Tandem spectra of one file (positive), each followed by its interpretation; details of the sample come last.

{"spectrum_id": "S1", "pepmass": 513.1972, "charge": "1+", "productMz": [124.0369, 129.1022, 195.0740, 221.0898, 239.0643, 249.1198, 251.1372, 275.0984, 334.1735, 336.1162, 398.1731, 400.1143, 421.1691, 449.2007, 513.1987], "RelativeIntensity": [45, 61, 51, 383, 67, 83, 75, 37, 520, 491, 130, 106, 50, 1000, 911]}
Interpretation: Ion C20H34N4NaO8S+, likely [M+Na]+ of C20H34N4O8S; structure open. Class: Polypeptides. tR 88 s.
Assigned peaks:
  124.0369 C4H7NNaO2+
  129.1022 C6H13N2O+
  195.0740 C7H12N2NaO3+
  221.0898 C9H14N2NaO3+
  249.1198 C8H17N4O5+
  251.1372 C11H20N2NaO3+
  334.1735 C15H25N3NaO4+
  336.1162 C13H19N3NaO6+
  398.1731 C16H29N3NaO5S+
  400.1143 C14H23N3NaO7S+
  421.1691 C17H26N4NaO7+ (C3H8OS lost)
  449.2007 C19H30N4NaO7+ (CH4OS lost)
  513.1987 precursor

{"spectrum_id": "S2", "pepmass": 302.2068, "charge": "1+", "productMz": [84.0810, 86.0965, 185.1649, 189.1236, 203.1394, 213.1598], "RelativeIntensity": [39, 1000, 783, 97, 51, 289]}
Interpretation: Ion C14H28N3O4+, likely [M+H]+ of C14H27N3O4; structure open. Class: Polypeptides. tR 50 s.
Assigned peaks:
  86.0965 C5H12N+
  185.1649 C10H21N2O+
  189.1236 C8H17N2O3+
  203.1394 C9H19N2O3+ (C5H9NO lost)
  213.1598 C11H21N2O2+ (C3H7NO2 lost)

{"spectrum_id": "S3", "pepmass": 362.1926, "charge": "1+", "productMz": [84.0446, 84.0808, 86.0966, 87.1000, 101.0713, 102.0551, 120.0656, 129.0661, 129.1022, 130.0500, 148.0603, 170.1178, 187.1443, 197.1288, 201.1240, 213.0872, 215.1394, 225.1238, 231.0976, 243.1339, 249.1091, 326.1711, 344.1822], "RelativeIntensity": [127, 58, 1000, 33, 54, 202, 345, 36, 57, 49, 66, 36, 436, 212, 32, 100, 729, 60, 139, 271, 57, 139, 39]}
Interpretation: Ion C15H28N3O7+, likely [M+H]+ of C15H27N3O7; structure open. Class: Polypeptides. tR 35 s.
Assigned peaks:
  84.0446 C4H6NO+
  84.0808 C5H10N+
  86.0966 C5H12N+
  101.0713 C4H9N2O+
  102.0551 C4H8NO2+
  120.0656 C4H10NO3+
  129.1022 C6H13N2O+
  130.0500 C5H8NO3+
  148.0603 C5H10NO4+
  187.1443 C9H19N2O2+
  197.1288 C10H17N2O2+
  213.0872 C9H13N2O4+
  215.1394 C10H19N2O3+
  225.1238 C11H17N2O3+
  231.0976 C9H15N2O5+
  243.1339 C11H19N2O4+
  249.1091 C9H17N2O6+
  326.1711 C15H24N3O5+ (2 H2O lost)
Structure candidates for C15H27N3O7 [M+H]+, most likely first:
  Leu-Thr-Glu, CC(C)CC(N)C(=O)NC(C(=O)NC(CCC(=O)O)C(=O)O)C(C)O (12%)
  Ile-Thr-Glu, CCC(C)C(N)C(=O)NC(C(=O)NC(CCC(=O)O)C(=O)O)C(C)O (9%)
  other (79%)

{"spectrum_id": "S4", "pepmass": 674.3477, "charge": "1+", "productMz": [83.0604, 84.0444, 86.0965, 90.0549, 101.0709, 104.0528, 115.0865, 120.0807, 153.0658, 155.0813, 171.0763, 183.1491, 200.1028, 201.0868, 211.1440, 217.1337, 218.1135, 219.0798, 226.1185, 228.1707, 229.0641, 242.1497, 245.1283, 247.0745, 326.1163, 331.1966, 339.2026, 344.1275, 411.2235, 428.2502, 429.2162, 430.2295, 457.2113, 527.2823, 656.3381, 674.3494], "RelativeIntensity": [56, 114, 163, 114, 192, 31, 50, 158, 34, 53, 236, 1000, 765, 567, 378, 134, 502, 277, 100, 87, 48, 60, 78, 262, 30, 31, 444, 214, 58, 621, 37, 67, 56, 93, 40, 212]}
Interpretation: Ion C30H49N7NaO9+, likely [M+Na]+ of C30H49N7O9; structure open. Class: Polypeptides. This ion alone may not settle the call. tR 129 s.
Assigned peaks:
  83.0604 C4H7N2+
  84.0444 C4H6NO+
  86.0965 C5H12N+
  90.0549 C3H8NO2+
  101.0709 C4H9N2O+
  115.0865 C5H11N2O+
  120.0807 C8H10N+
  155.0813 C7H11N2O2+
  171.0763 C7H11N2O3+
  183.1491 C10H19N2O+
  200.1028 C8H14N3O3+
  211.1440 C11H19N2O2+
  217.1337 C13H17N2O+
  218.1135 C8H16N3O4+
  219.0798 C16H11O+
  226.1185 C10H16N3O3+
  228.1707 C11H22N3O2+
  229.0641 C17H9O+
  242.1497 C11H20N3O3+
  245.1283 C14H17N2O2+
  344.1275 C22H18NO3+
  411.2235 C19H31N4O6+
  428.2502 C19H34N5O6+
  430.2295 C18H32N5O7+
  674.3494 precursor

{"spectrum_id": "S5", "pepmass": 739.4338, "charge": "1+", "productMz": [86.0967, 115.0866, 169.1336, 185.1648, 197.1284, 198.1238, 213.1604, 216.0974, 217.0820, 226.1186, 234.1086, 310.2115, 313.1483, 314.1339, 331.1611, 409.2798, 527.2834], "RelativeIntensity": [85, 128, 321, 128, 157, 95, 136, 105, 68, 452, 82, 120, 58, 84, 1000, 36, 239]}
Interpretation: Ion C34H59N8O10+, likely [M+H]+ of C34H58N8O10; structure open. tR 130 s.
Assigned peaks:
  86.0967 C5H12N+
  115.0866 C5H11N2O+
  169.1336 C9H17N2O+
  185.1648 C10H21N2O+
  197.1284 C10H17N2O2+
  198.1238 C9H16N3O2+
  213.1604 C11H21N2O2+
  216.0974 C8H14N3O4+
  217.0820 C8H13N2O5+
  226.1186 C10H16N3O3+
  234.1086 C8H16N3O5+
  310.2115 C14H26N6O2+•
  314.1339 C13H20N3O6+

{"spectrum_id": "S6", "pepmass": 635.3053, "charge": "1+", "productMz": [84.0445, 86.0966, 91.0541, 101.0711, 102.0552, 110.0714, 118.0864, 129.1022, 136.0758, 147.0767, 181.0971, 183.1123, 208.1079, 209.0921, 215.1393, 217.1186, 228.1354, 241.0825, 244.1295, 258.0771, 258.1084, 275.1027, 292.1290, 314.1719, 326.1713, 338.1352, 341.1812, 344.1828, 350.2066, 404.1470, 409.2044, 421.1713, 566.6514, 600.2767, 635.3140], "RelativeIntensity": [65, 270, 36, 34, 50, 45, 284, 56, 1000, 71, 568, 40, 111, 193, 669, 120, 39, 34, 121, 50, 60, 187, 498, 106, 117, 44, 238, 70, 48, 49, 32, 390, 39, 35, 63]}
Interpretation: Ion C29H43N6O10+, likely [M+H]+ of C29H42N6O10; structure open. Class: Carboxylic acids and derivatives. tR 110 s.
Assigned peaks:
  84.0445 C4H6NO+
  86.0966 C5H12N+
  102.0552 C4H8NO2+
  110.0714 C5H8N3+
  118.0864 C5H12NO2+
  129.1022 C6H13N2O+
  136.0758 C8H10NO+
  147.0767 C5H11N2O3+
  181.0971 C9H13N2O2+
  208.1079 C10H14N3O2+
  209.0921 C10H13N2O3+
  215.1393 C10H19N2O3+
  217.1186 C9H17N2O4+
  244.1295 C10H18N3O4+
  258.1084 C10H16N3O5+
  275.1027 C14H15N2O4+
  292.1290 C14H18N3O4+
  314.1719 C14H24N3O5+
  326.1713 C15H24N3O5+
  338.1352 C15H20N3O6+
  350.2066 C18H28N3O4+
  421.1713 C19H25N4O7+
Structure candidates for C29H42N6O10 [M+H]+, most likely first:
  CC(C)C(NC(=O)C1CCCN1C(=O)C(CCC(=O)O)NC(=O)C(CCC(N)=O)NC(=O)C(N)Cc1ccc(O)cc1)C(=O)O (in silico) (23%)
  other (77%)

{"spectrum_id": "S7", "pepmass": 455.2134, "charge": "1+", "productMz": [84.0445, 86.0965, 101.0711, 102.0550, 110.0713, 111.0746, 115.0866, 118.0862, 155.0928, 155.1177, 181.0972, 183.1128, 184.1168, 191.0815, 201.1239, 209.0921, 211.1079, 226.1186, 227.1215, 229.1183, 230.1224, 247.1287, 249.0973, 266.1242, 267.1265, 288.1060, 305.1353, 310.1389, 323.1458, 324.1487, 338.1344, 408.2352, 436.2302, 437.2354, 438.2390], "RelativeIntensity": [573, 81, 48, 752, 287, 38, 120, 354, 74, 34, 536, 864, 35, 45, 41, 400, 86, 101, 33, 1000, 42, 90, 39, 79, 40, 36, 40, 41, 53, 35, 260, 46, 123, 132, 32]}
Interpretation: The ion is C20H31N4O8+. tR 118 s.
Assigned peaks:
  84.0445 C4H6NO+
  86.0965 C5H12N+
  101.0711 C4H9N2O+
  102.0550 C4H8NO2+
  110.0713 C5H8N3+
  115.0866 C5H11N2O+
  118.0862 C5H12NO2+
  155.0928 C6H11N4O+
  181.0972 C9H13N2O2+
  183.1128 C9H15N2O2+
  191.0815 C10H11N2O2+
  201.1239 C9H17N2O3+
  209.0921 C10H13N2O3+
  211.1079 C10H15N2O3+
  226.1186 C10H16N3O3+
  229.1183 C10H17N2O4+
  247.1287 C10H19N2O5+
  266.1242 C10H20NO7+
  305.1353 C12H21N2O7+
  310.1389 C14H20N3O5+
  323.1458 C12H23N2O8+
  338.1344 C15H20N3O6+

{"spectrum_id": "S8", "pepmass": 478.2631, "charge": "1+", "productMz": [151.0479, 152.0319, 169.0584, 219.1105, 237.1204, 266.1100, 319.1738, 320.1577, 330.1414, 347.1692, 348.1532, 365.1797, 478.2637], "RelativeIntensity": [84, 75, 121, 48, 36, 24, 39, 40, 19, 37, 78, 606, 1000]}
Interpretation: Ion C21H37N5NaO6+, likely [M+Na]+ of C21H37N5O6; structure open. tR 131 s.
Assigned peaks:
  151.0479 C5H8N2NaO2+
  152.0319 C5H7NNaO3+
  169.0584 C5H10N2NaO3+
  219.1105 C10H16N2NaO2+
  319.1738 C14H24N4NaO3+
  320.1577 C14H23N3NaO4+
  347.1692 C15H24N4NaO4+
  348.1532 C15H23N3NaO5+
  365.1797 C15H26N4NaO5+
  478.2637 precursor

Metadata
The study covers: Pseudomonas, Bacillus
MS platform: Q Exactive
Medium: LB
Time: 24 hours
Study: Pseud Bac timecourse
